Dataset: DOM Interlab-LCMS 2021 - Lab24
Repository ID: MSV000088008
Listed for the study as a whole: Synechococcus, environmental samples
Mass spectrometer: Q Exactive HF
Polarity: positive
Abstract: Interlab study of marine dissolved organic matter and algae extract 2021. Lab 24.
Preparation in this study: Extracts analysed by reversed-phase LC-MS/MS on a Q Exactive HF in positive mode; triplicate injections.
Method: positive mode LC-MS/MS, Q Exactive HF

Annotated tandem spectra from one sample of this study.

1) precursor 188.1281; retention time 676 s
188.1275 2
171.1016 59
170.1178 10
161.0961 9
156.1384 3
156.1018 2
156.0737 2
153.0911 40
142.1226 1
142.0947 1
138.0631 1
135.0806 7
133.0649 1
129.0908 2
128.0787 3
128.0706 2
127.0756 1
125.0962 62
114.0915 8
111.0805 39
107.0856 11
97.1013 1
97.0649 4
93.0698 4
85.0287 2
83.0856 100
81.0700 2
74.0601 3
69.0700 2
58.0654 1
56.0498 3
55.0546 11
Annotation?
C9H18NO3+; most likely C9H14O3 as [M+NH4]+. No structure assigned.
Assigned peaks: m/z 188.1275 precursor; m/z 171.1016 C9H15O3+ (NH3 lost); m/z 170.1178 C9H16NO2+ (H2O lost); m/z 153.0911 C9H13O2+ (H2O + NH3 lost); m/z 135.0806 C9H11O+ (2 H2O + NH3 lost); m/z 125.0962 C8H13O+ (CH5NO2 lost); m/z 111.0805 C7H11O+ (C2H7NO2 lost); m/z 107.0856 C8H11+ (CH7NO3 lost); m/z 93.0698 C7H9+ (C2H9NO3 lost); m/z 83.0856 C6H11+ (C3H7NO3 lost); m/z 55.0546 C4H7+ (C5H11NO3 lost)

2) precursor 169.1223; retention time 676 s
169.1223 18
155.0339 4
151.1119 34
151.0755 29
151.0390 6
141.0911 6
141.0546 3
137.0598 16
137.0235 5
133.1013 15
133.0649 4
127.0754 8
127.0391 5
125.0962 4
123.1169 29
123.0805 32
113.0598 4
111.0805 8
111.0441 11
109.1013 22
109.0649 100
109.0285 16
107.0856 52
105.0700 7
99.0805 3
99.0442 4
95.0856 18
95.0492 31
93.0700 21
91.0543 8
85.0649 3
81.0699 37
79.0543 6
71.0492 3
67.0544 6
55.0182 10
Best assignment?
The ion is C10H17O2+.
Assigned peaks: m/z 169.1223 precursor; m/z 151.1119 C10H15O+ (H2O lost); m/z 141.0911 C8H13O2+ (C2H4 lost); m/z 133.1013 C10H13+ (2 H2O lost); m/z 127.0754 C7H11O2+ (C3H6 lost); m/z 125.0962 C8H13O+ (C2H4O lost); m/z 123.1169 C9H15+ (CH2O2 lost); m/z 123.0805 C8H11O+ (C2H6O lost); m/z 111.0805 C7H11O+ (C3H6O lost); m/z 111.0441 C6H7O2+ (C4H10 lost); m/z 109.1013 C8H13+ (C2H4O2 lost); m/z 109.0649 C7H9O+ (C3H8O lost); m/z 107.0856 C8H11+ (C2H6O2 lost); m/z 105.0700 C8H9+ (C2H8O2 lost); m/z 99.0442 C5H7O2+ (C5H10 lost); m/z 95.0856 C7H11+ (C3H6O2 lost); m/z 95.0492 C6H7O+ (C4H10O lost); m/z 93.0700 C7H9+ (C3H8O2 lost); m/z 91.0543 C7H7+ (C3H10O2 lost); m/z 81.0699 C6H9+ (C4H8O2 lost); m/z 79.0543 C6H7+ (C4H10O2 lost); m/z 67.0544 C5H7+ (C5H10O2 lost); m/z 55.0182 C3H3O+ (C7H14O lost)

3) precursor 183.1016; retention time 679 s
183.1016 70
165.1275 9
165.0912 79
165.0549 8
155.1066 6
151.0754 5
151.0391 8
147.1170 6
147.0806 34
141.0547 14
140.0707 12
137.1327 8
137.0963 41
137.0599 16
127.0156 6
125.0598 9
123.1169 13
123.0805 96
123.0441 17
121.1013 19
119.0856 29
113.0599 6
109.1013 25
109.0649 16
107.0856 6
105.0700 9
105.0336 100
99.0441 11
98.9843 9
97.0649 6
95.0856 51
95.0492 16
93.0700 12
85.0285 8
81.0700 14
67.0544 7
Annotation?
C10H15O3+; most likely C10H14O3 as [M+H]+. No structure assigned.
Assigned peaks: m/z 183.1016 precursor; m/z 165.0912 C10H13O2+ (H2O lost); m/z 155.1066 C9H15O2+ (CO lost); m/z 151.0754 C9H11O2+ (CH4O lost); m/z 147.0806 C10H11O+ (2 H2O lost); m/z 141.0547 C7H9O3+ (C3H6 lost); m/z 137.0963 C9H13O+ (CH2O2 lost); m/z 137.0599 C8H9O2+ (C2H6O lost); m/z 125.0598 C7H9O2+ (C3H6O lost); m/z 123.0805 C8H11O+ (C2H4O2 lost); m/z 123.0441 C7H7O2+ (C3H8O lost); m/z 121.1013 C9H13+ (CH2O3 lost); m/z 119.0856 C9H11+ (CH2O2 + H2O lost); m/z 113.0599 C6H9O2+ (C4H6O lost); m/z 109.1013 C8H13+ (C2H2O3 lost); m/z 109.0649 C7H9O+ (C3H6O2 lost); m/z 107.0856 C8H11+ (C2H4O3 lost); m/z 105.0700 C8H9+ (C2H6O3 lost); m/z 105.0336 C7H5O+ (C3H10O2 lost); m/z 99.0441 C5H7O2+ (C5H8O lost); m/z 97.0649 C6H9O+ (C4H6O2 lost); m/z 95.0856 C7H11+ (C3H4O3 lost); m/z 95.0492 C6H7O+ (C4H8O2 lost); m/z 93.0700 C7H9+ (C3H6O3 lost); m/z 85.0285 C4H5O2+ (C6H10O lost); m/z 81.0700 C6H9+ (C4H6O3 lost); m/z 67.0544 C5H7+ (C5H8O3 lost)

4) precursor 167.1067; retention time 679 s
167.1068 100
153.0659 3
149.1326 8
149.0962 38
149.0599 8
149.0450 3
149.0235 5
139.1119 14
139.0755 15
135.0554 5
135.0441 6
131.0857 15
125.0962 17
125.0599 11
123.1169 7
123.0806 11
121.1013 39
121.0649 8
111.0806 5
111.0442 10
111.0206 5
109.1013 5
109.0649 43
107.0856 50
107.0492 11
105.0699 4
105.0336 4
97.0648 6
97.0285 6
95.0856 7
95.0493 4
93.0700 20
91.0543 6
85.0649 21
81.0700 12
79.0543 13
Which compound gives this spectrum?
The ion is C10H15O2+.
Assigned peaks: m/z 167.1068 precursor; m/z 149.0962 C10H13O+ (H2O lost); m/z 139.1119 C9H15O+ (CO lost); m/z 139.0755 C8H11O2+ (C2H4 lost); m/z 131.0857 C10H11+ (2 H2O lost); m/z 125.0962 C8H13O+ (C2H2O lost); m/z 125.0599 C7H9O2+ (C3H6 lost); m/z 123.1169 C9H15+ (CO2 lost); m/z 123.0806 C8H11O+ (C2H4O lost); m/z 121.1013 C9H13+ (CH2O2 lost); m/z 121.0649 C8H9O+ (C2H6O lost); m/z 111.0806 C7H11O+ (C3H4O lost); m/z 111.0442 C6H7O2+ (C4H8 lost); m/z 109.1013 C8H13+ (C2H2O2 lost); m/z 109.0649 C7H9O+ (C3H6O lost); m/z 107.0856 C8H11+ (C2H4O2 lost); m/z 107.0492 C7H7O+ (C3H8O lost); m/z 105.0699 C8H9+ (C2H6O2 lost); m/z 105.0336 C7H5O+ (C3H10O lost); m/z 97.0648 C6H9O+ (C4H6O lost); m/z 97.0285 C5H5O2+ (C5H10 lost); m/z 95.0856 C7H11+ (C3H4O2 lost); m/z 95.0493 C6H7O+ (C4H8O lost); m/z 93.0700 C7H9+ (C3H6O2 lost); m/z 91.0543 C7H7+ (C3H8O2 lost); m/z 85.0649 C5H9O+ (C5H6O lost); m/z 81.0700 C6H9+ (C4H6O2 lost); m/z 79.0543 C6H7+ (C4H8O2 lost)

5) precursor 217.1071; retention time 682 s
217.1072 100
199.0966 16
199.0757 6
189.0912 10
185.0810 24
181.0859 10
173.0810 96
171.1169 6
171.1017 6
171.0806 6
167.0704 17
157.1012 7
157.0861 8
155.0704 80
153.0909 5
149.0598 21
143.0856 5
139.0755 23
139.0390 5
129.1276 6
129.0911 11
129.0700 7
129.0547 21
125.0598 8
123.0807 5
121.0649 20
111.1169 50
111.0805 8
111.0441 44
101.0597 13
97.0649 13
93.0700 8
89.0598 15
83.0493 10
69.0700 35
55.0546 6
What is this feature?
Best ion formula, uncertain: C10H17O5+.
Assigned peaks: m/z 217.1072 precursor; m/z 199.0966 C10H15O4+ (H2O lost); m/z 185.0810 C9H13O4+ (CH4O lost); m/z 181.0859 C10H13O3+ (2 H2O lost); m/z 173.0810 C8H13O4+ (C2H4O lost); m/z 171.1017 C9H15O3+ (CH2O2 lost); m/z 167.0704 C9H11O3+ (CH6O2 lost); m/z 157.0861 C8H13O3+ (C2H4O2 lost); m/z 155.0704 C8H11O3+ (C2H6O2 lost); m/z 153.0909 C9H13O2+ (CH2O2 + H2O lost); m/z 149.0598 C9H9O2+ (CH8O3 lost); m/z 139.0755 C8H11O2+ (C2H6O3 lost); m/z 139.0390 C7H7O3+ (C3H10O2 lost); m/z 129.1276 C8H17O+ (C2O4 lost); m/z 129.0911 C7H13O2+ (C3H4O3 lost); m/z 129.0547 C6H9O3+ (C4H8O2 lost); m/z 125.0598 C7H9O2+ (C3H8O3 lost); m/z 123.0807 C8H11O+ (C2H6O4 lost); m/z 121.0649 C8H9O+ (C2H8O4 lost); m/z 111.1169 C8H15+ (C2H2O5 lost); m/z 111.0805 C7H11O+ (C3H6O4 lost); m/z 111.0441 C6H7O2+ (C4H10O3 lost); m/z 101.0597 C5H9O2+ (C5H8O3 lost); m/z 97.0649 C6H9O+ (C4H8O4 lost); m/z 93.0700 C7H9+ (C3H8O5 lost); m/z 89.0598 C4H9O2+ (C6H8O3 lost); m/z 83.0493 C5H7O+ (C5H10O4 lost); m/z 69.0700 C5H9+ (C5H8O5 lost); m/z 55.0546 C4H7+ (C6H10O5 lost)

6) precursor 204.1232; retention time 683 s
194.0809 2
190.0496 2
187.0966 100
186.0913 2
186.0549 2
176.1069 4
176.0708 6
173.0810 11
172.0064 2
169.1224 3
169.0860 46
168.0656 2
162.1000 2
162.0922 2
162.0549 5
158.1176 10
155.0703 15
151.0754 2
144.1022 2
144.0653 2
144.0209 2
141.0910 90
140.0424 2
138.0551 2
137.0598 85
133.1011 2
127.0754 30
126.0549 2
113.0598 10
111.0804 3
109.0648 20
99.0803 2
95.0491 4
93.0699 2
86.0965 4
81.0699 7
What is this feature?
The ion is C9H18NO4+.
Assigned peaks: m/z 187.0966 C9H15O4+ (NH3 lost); m/z 173.0810 C8H13O4+ (CH5N lost); m/z 169.0860 C9H13O3+ (H2O + NH3 lost); m/z 158.1176 C8H16NO2+ (CH2O2 lost); m/z 155.0703 C8H11O3+ (CH7NO lost); m/z 141.0910 C8H13O2+ (CH5NO2 lost); m/z 137.0598 C8H9O2+ (CH9NO2 lost); m/z 127.0754 C7H11O2+ (C2H7NO2 lost); m/z 113.0598 C6H9O2+ (C3H9NO2 lost); m/z 109.0648 C7H9O+ (C2H9NO3 lost); m/z 81.0699 C6H9+ (C3H9NO4 lost)

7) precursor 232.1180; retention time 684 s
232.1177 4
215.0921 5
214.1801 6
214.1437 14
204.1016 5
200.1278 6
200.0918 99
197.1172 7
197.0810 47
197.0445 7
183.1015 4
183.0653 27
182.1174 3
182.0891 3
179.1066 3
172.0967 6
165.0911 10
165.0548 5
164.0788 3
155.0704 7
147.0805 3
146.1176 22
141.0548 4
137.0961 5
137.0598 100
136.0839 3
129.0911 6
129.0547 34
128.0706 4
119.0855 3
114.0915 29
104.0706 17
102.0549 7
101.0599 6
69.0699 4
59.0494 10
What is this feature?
The ion is C10H18NO5+.
Assigned peaks: m/z 232.1177 precursor; m/z 215.0921 C10H15O5+ (NH3 lost); m/z 200.0918 C9H14NO4+ (CH4O lost); m/z 197.0810 C10H13O4+ (H2O + NH3 lost); m/z 183.0653 C9H11O4+ (CH7NO lost); m/z 172.0967 C8H14NO3+ (C2H4O2 lost); m/z 165.0548 C9H9O3+ (CH9NO2 lost); m/z 155.0704 C8H11O3+ (C2H7NO2 lost); m/z 141.0548 C7H9O3+ (C3H9NO2 lost); m/z 137.0961 C9H13O+ (CH5NO4 lost); m/z 137.0598 C8H9O2+ (C2H9NO3 lost); m/z 129.0911 C7H13O2+ (C3H5NO3 lost); m/z 129.0547 C6H9O3+ (C4H9NO2 lost); m/z 101.0599 C5H9O2+ (C5H9NO3 lost); m/z 69.0699 C5H9+ (C5H9NO5 lost); m/z 59.0494 C3H7O+ (C7H11NO4 lost)

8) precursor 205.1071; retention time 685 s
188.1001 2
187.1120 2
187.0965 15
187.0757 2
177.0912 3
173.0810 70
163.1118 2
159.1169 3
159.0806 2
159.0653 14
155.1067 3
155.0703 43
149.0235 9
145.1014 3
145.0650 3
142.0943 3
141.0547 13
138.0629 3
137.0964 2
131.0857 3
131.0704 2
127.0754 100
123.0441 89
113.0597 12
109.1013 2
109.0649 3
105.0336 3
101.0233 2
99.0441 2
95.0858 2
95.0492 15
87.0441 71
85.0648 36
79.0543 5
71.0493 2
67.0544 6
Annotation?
C9H17O5+; most likely C9H16O5 as [M+H]+. No structure assigned.
Assigned peaks: m/z 187.0965 C9H15O4+ (H2O lost); m/z 173.0810 C8H13O4+ (CH4O lost); m/z 159.0653 C7H11O4+ (C2H6O lost); m/z 155.0703 C8H11O3+ (CH6O2 lost); m/z 141.0547 C7H9O3+ (C2H8O2 lost); m/z 127.0754 C7H11O2+ (C2H6O3 lost); m/z 123.0441 C7H7O2+ (C2H10O3 lost); m/z 113.0597 C6H9O2+ (C3H8O3 lost); m/z 95.0492 C6H7O+ (C3H10O4 lost); m/z 87.0441 C4H7O2+ (C5H10O3 lost); m/z 85.0648 C5H9O+ (C4H8O4 lost); m/z 79.0543 C6H7+ (C3H10O5 lost); m/z 67.0544 C5H7+ (C4H10O5 lost)

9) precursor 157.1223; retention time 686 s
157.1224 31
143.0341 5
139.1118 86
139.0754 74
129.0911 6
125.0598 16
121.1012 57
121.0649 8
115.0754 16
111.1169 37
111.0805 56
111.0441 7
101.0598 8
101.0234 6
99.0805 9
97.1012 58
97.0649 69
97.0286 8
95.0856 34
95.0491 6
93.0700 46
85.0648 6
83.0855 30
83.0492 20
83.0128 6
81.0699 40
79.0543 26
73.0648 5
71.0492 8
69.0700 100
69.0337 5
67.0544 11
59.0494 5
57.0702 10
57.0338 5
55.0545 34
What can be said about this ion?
C9H17O2+; most likely C9H16O2 as [M+H]+. No structure assigned.
Assigned peaks: m/z 157.1224 precursor; m/z 139.1118 C9H15O+ (H2O lost); m/z 129.0911 C7H13O2+ (C2H4 lost); m/z 121.1012 C9H13+ (2 H2O lost); m/z 115.0754 C6H11O2+ (C3H6 lost); m/z 111.1169 C8H15+ (CH2O2 lost); m/z 111.0805 C7H11O+ (C2H6O lost); m/z 101.0598 C5H9O2+ (C4H8 lost); m/z 99.0805 C6H11O+ (C3H6O lost); m/z 97.1012 C7H13+ (C2H4O2 lost); m/z 97.0649 C6H9O+ (C3H8O lost); m/z 95.0856 C7H11+ (C2H6O2 lost); m/z 95.0491 C6H7O+ (C3H10O lost); m/z 93.0700 C7H9+ (C2H8O2 lost); m/z 85.0648 C5H9O+ (C4H8O lost); m/z 83.0855 C6H11+ (C3H6O2 lost); m/z 83.0492 C5H7O+ (C4H10O lost); m/z 81.0699 C6H9+ (C3H8O2 lost); m/z 79.0543 C6H7+ (C3H10O2 lost); m/z 73.0648 C4H9O+ (C5H8O lost); m/z 71.0492 C4H7O+ (C5H10O lost); m/z 69.0700 C5H9+ (C4H8O2 lost); m/z 69.0337 C4H5O+ (C5H12O lost); m/z 67.0544 C5H7+ (C4H10O2 lost); m/z 59.0494 C3H7O+ (C6H10O lost); m/z 57.0702 C4H9+ (C5H8O2 lost); m/z 57.0338 C3H5O+ (C6H12O lost); m/z 55.0545 C4H7+ (C5H10O2 lost)

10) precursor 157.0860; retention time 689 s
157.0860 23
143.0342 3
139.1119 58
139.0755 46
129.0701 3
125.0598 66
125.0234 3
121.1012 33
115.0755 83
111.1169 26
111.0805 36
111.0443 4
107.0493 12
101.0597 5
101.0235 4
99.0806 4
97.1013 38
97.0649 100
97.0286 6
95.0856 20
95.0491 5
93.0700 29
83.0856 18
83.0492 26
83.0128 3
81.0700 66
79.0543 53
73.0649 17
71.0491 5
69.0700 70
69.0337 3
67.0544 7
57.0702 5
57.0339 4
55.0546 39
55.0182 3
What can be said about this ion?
The ion is C8H13O3+.
Assigned peaks: m/z 157.0860 precursor; m/z 139.0755 C8H11O2+ (H2O lost); m/z 125.0598 C7H9O2+ (CH4O lost); m/z 115.0755 C6H11O2+ (C2H2O lost); m/z 111.0805 C7H11O+ (CH2O2 lost); m/z 107.0493 C7H7O+ (CH6O2 lost); m/z 101.0597 C5H9O2+ (C3H4O lost); m/z 99.0806 C6H11O+ (C2H2O2 lost); m/z 97.0649 C6H9O+ (C2H4O2 lost); m/z 97.0286 C5H5O2+ (C3H8O lost); m/z 95.0856 C7H11+ (CH2O3 lost); m/z 95.0491 C6H7O+ (C2H6O2 lost); m/z 93.0700 C7H9+ (CH2O2 + H2O lost); m/z 83.0856 C6H11+ (C2H2O3 lost); m/z 83.0492 C5H7O+ (C3H6O2 lost); m/z 81.0700 C6H9+ (C2H4O3 lost); m/z 79.0543 C6H7+ (C2H6O3 lost); m/z 73.0649 C4H9O+ (C4H4O2 lost); m/z 71.0491 C4H7O+ (C4H6O2 lost); m/z 69.0700 C5H9+ (C3H4O3 lost); m/z 67.0544 C5H7+ (C3H6O3 lost); m/z 57.0702 C4H9+ (C4H4O3 lost); m/z 55.0546 C4H7+ (C4H6O3 lost)

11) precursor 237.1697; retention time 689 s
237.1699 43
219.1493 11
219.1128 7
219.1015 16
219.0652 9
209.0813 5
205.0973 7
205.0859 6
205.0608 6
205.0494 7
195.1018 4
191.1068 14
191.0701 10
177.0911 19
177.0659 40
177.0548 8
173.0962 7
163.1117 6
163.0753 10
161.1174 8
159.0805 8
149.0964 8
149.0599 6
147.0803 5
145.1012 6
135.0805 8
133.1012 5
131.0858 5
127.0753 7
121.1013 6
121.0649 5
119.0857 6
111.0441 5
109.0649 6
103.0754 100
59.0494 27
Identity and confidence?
C11H25O5+; most likely C11H24O5 as [M+H]+. No structure assigned.
Assigned peaks: m/z 237.1699 precursor; m/z 161.1174 C8H17O3+ (C3H8O2 lost); m/z 149.0964 C10H13O+ (CH12O4 lost); m/z 135.0805 C9H11O+ (C2H14O4 lost); m/z 133.1012 C10H13+ (CH12O5 lost); m/z 127.0753 C7H11O2+ (C4H14O3 lost); m/z 121.1013 C9H13+ (C2H12O5 lost); m/z 121.0649 C8H9O+ (C3H16O4 lost); m/z 119.0857 C9H11+ (C2H14O5 lost); m/z 111.0441 C6H7O2+ (C5H18O3 lost); m/z 109.0649 C7H9O+ (C4H16O4 lost); m/z 103.0754 C5H11O2+ (C6H14O3 lost); m/z 59.0494 C3H7O+ (C8H18O4 lost)

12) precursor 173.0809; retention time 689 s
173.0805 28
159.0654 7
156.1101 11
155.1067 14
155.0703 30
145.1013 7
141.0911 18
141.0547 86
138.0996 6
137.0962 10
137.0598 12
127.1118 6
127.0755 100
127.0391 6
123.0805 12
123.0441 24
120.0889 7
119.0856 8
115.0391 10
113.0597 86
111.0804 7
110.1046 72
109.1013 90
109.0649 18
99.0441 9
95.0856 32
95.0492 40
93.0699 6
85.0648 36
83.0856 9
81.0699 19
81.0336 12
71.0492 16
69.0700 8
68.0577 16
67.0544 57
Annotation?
C8H13O4+; most likely C8H12O4 as [M+H]+. No structure assigned.
Assigned peaks: m/z 173.0805 precursor; m/z 159.0654 C7H11O4+ (CH2 lost); m/z 155.0703 C8H11O3+ (H2O lost); m/z 141.0547 C7H9O3+ (CH4O lost); m/z 137.0598 C8H9O2+ (2 H2O lost); m/z 127.0755 C7H11O2+ (CH2O2 lost); m/z 127.0391 C6H7O3+ (C2H6O lost); m/z 123.0441 C7H7O2+ (CH6O2 lost); m/z 115.0391 C5H7O3+ (C3H6O lost); m/z 113.0597 C6H9O2+ (C2H4O2 lost); m/z 111.0804 C7H11O+ (CH2O3 lost); m/z 109.0649 C7H9O+ (CH2O2 + H2O lost); m/z 99.0441 C5H7O2+ (C3H6O2 lost); m/z 95.0856 C7H11+ (CH2O4 lost); m/z 95.0492 C6H7O+ (C2H6O3 lost); m/z 93.0699 C7H9+ (CH4O4 lost); m/z 85.0648 C5H9O+ (C3H4O3 lost); m/z 83.0856 C6H11+ (C2H2O4 lost); m/z 81.0699 C6H9+ (C2H4O4 lost); m/z 81.0336 C5H5O+ (C3H8O3 lost); m/z 71.0492 C4H7O+ (C4H6O3 lost); m/z 69.0700 C5H9+ (C3H4O4 lost); m/z 67.0544 C5H7+ (C3H6O4 lost)

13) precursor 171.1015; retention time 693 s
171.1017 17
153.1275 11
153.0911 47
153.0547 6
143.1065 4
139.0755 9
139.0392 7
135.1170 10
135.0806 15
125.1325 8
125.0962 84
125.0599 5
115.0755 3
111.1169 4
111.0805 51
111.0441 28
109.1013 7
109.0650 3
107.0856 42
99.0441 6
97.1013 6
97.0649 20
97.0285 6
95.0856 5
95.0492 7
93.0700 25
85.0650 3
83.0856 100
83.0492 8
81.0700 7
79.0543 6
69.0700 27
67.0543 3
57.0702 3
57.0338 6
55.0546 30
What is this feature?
C9H15O3+; most likely C9H14O3 as [M+H]+. No structure assigned.
Assigned peaks: m/z 171.1017 precursor; m/z 153.0911 C9H13O2+ (H2O lost); m/z 139.0755 C8H11O2+ (CH4O lost); m/z 135.0806 C9H11O+ (2 H2O lost); m/z 125.0962 C8H13O+ (CH2O2 lost); m/z 125.0599 C7H9O2+ (C2H6O lost); m/z 111.0805 C7H11O+ (C2H4O2 lost); m/z 111.0441 C6H7O2+ (C3H8O lost); m/z 109.1013 C8H13+ (CH2O3 lost); m/z 107.0856 C8H11+ (CH2O2 + H2O lost); m/z 99.0441 C5H7O2+ (C4H8O lost); m/z 97.1013 C7H13+ (C2H2O3 lost); m/z 97.0649 C6H9O+ (C3H6O2 lost); m/z 97.0285 C5H5O2+ (C4H10O lost); m/z 95.0856 C7H11+ (C2H4O3 lost); m/z 95.0492 C6H7O+ (C3H8O2 lost); m/z 93.0700 C7H9+ (C2H6O3 lost); m/z 83.0856 C6H11+ (C3H4O3 lost); m/z 83.0492 C5H7O+ (C4H8O2 lost); m/z 81.0700 C6H9+ (C3H6O3 lost); m/z 79.0543 C6H7+ (C3H8O3 lost); m/z 69.0700 C5H9+ (C4H6O3 lost); m/z 57.0338 C3H5O+ (C6H10O2 lost); m/z 55.0546 C4H7+ (C5H8O3 lost)

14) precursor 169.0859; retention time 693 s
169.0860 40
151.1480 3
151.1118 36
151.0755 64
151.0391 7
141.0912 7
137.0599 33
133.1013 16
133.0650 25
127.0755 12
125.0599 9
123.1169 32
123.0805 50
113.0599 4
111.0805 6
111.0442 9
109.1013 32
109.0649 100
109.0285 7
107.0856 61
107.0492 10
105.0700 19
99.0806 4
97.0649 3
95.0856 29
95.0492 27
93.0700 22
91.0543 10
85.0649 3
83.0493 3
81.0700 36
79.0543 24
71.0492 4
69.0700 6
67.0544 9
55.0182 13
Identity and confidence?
The ion is C9H13O3+.
Assigned peaks: m/z 169.0860 precursor; m/z 151.0755 C9H11O2+ (H2O lost); m/z 141.0912 C8H13O2+ (CO lost); m/z 137.0599 C8H9O2+ (CH4O lost); m/z 133.0650 C9H9O+ (2 H2O lost); m/z 127.0755 C7H11O2+ (C2H2O lost); m/z 125.0599 C7H9O2+ (C2H4O lost); m/z 123.0805 C8H11O+ (CH2O2 lost); m/z 111.0805 C7H11O+ (C2H2O2 lost); m/z 111.0442 C6H7O2+ (C3H6O lost); m/z 109.0649 C7H9O+ (C2H4O2 lost); m/z 109.0285 C6H5O2+ (C3H8O lost); m/z 107.0856 C8H11+ (CH2O3 lost); m/z 107.0492 C7H7O+ (C2H6O2 lost); m/z 105.0700 C8H9+ (CH2O2 + H2O lost); m/z 95.0856 C7H11+ (C2H2O3 lost); m/z 95.0492 C6H7O+ (C3H6O2 lost); m/z 93.0700 C7H9+ (C2H4O3 lost); m/z 91.0543 C7H7+ (C2H6O3 lost); m/z 81.0700 C6H9+ (C3H4O3 lost); m/z 79.0543 C6H7+ (C3H6O3 lost); m/z 69.0700 C5H9+ (C4H4O3 lost); m/z 67.0544 C5H7+ (C4H6O3 lost); m/z 55.0182 C3H3O+ (C6H10O2 lost)

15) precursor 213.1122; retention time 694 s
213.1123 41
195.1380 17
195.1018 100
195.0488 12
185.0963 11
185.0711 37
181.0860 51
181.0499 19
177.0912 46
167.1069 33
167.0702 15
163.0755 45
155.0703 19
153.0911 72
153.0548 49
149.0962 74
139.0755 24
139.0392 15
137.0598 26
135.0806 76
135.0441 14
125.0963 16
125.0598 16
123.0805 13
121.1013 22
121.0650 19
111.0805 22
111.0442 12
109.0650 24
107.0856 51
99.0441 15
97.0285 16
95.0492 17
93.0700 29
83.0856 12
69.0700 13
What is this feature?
The ion is C11H17O4+.
Assigned peaks: m/z 213.1123 precursor; m/z 195.1018 C11H15O3+ (H2O lost); m/z 181.0860 C10H13O3+ (CH4O lost); m/z 177.0912 C11H13O2+ (2 H2O lost); m/z 167.1069 C10H15O2+ (CH2O2 lost); m/z 167.0702 C9H11O3+ (C2H6O lost); m/z 163.0755 C10H11O2+ (CH6O2 lost); m/z 155.0703 C8H11O3+ (C3H6O lost); m/z 153.0911 C9H13O2+ (C2H4O2 lost); m/z 153.0548 C8H9O3+ (C3H8O lost); m/z 149.0962 C10H13O+ (CH2O2 + H2O lost); m/z 139.0755 C8H11O2+ (C3H6O2 lost); m/z 139.0392 C7H7O3+ (C4H10O lost); m/z 137.0598 C8H9O2+ (C3H8O2 lost); m/z 135.0806 C9H11O+ (C2H6O3 lost); m/z 135.0441 C8H7O2+ (C3H10O2 lost); m/z 125.0963 C8H13O+ (C3H4O3 lost); m/z 125.0598 C7H9O2+ (C4H8O2 lost); m/z 123.0805 C8H11O+ (C3H6O3 lost); m/z 121.1013 C9H13+ (C2H4O4 lost); m/z 121.0650 C8H9O+ (C3H8O3 lost); m/z 111.0805 C7H11O+ (C4H6O3 lost); m/z 111.0442 C6H7O2+ (C5H10O2 lost); m/z 109.0650 C7H9O+ (C4H8O3 lost); m/z 107.0856 C8H11+ (C3H6O4 lost); m/z 99.0441 C5H7O2+ (C6H10O2 lost); m/z 97.0285 C5H5O2+ (C6H12O2 lost); m/z 95.0492 C6H7O+ (C5H10O3 lost); m/z 93.0700 C7H9+ (C4H8O4 lost); m/z 83.0856 C6H11+ (C5H6O4 lost); m/z 69.0700 C5H9+ (C6H8O4 lost)

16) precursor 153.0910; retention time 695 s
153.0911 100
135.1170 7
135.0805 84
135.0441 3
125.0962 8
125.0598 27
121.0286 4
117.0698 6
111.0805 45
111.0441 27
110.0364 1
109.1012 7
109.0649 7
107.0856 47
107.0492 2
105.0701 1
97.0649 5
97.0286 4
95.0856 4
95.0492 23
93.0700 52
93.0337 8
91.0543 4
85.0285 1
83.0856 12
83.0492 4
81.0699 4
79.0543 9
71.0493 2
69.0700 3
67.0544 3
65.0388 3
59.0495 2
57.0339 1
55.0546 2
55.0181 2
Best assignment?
The ion is C9H13O2+.
Assigned peaks: m/z 153.0911 precursor; m/z 135.0805 C9H11O+ (H2O lost); m/z 125.0962 C8H13O+ (CO lost); m/z 125.0598 C7H9O2+ (C2H4 lost); m/z 117.0698 C9H9+ (2 H2O lost); m/z 111.0805 C7H11O+ (C2H2O lost); m/z 111.0441 C6H7O2+ (C3H6 lost); m/z 109.1012 C8H13+ (CO2 lost); m/z 109.0649 C7H9O+ (C2H4O lost); m/z 107.0856 C8H11+ (CH2O2 lost); m/z 97.0649 C6H9O+ (C3H4O lost); m/z 97.0286 C5H5O2+ (C4H8 lost); m/z 95.0856 C7H11+ (C2H2O2 lost); m/z 95.0492 C6H7O+ (C3H6O lost); m/z 93.0700 C7H9+ (C2H4O2 lost); m/z 93.0337 C6H5O+ (C3H8O lost); m/z 91.0543 C7H7+ (C2H6O2 lost); m/z 83.0856 C6H11+ (C3H2O2 lost); m/z 83.0492 C5H7O+ (C4H6O lost); m/z 81.0699 C6H9+ (C3H4O2 lost); m/z 79.0543 C6H7+ (C3H6O2 lost)

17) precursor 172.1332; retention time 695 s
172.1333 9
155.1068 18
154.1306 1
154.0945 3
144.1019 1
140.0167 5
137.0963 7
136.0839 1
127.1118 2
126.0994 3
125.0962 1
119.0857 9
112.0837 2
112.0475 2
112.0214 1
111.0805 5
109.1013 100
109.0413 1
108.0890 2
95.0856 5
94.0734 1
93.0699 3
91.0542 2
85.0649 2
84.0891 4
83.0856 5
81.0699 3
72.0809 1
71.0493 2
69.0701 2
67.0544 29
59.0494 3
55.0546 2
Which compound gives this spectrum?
The ion is C9H18NO2+. May be an in-source fragment.
Assigned peaks: m/z 172.1333 precursor; m/z 155.1068 C9H15O2+ (NH3 lost); m/z 137.0963 C9H13O+ (H2O + NH3 lost); m/z 119.0857 C9H11+ (2 H2O + NH3 lost); m/z 111.0805 C7H11O+ (C2H7NO lost); m/z 109.1013 C8H13+ (CH5NO2 lost); m/z 95.0856 C7H11+ (C2H7NO2 lost); m/z 83.0856 C6H11+ (C3H7NO2 lost); m/z 67.0544 C5H7+ (C4H11NO2 lost)

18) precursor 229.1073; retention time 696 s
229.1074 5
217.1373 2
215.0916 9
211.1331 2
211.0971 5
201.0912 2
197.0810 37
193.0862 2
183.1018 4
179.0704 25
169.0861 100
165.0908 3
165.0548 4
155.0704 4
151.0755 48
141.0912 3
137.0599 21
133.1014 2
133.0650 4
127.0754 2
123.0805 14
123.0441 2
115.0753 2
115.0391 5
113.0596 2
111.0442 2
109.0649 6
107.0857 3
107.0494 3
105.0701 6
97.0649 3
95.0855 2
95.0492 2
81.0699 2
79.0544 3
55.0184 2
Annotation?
C11H17O5+; most likely C11H16O5 as [M+H]+. No structure assigned.
Assigned peaks: m/z 229.1074 precursor; m/z 215.0916 C10H15O5+ (CH2 lost); m/z 211.0971 C11H15O4+ (H2O lost); m/z 197.0810 C10H13O4+ (CH4O lost); m/z 179.0704 C10H11O3+ (CH6O2 lost); m/z 169.0861 C9H13O3+ (C2H4O2 lost); m/z 165.0548 C9H9O3+ (C2H8O2 lost); m/z 155.0704 C8H11O3+ (C3H6O2 lost); m/z 151.0755 C9H11O2+ (C2H6O3 lost); m/z 137.0599 C8H9O2+ (C3H8O3 lost); m/z 133.0650 C9H9O+ (C2H8O4 lost); m/z 123.0805 C8H11O+ (C3H6O4 lost); m/z 115.0391 C5H7O3+ (C6H10O2 lost); m/z 109.0649 C7H9O+ (C4H8O4 lost); m/z 105.0701 C8H9+ (C3H8O5 lost)
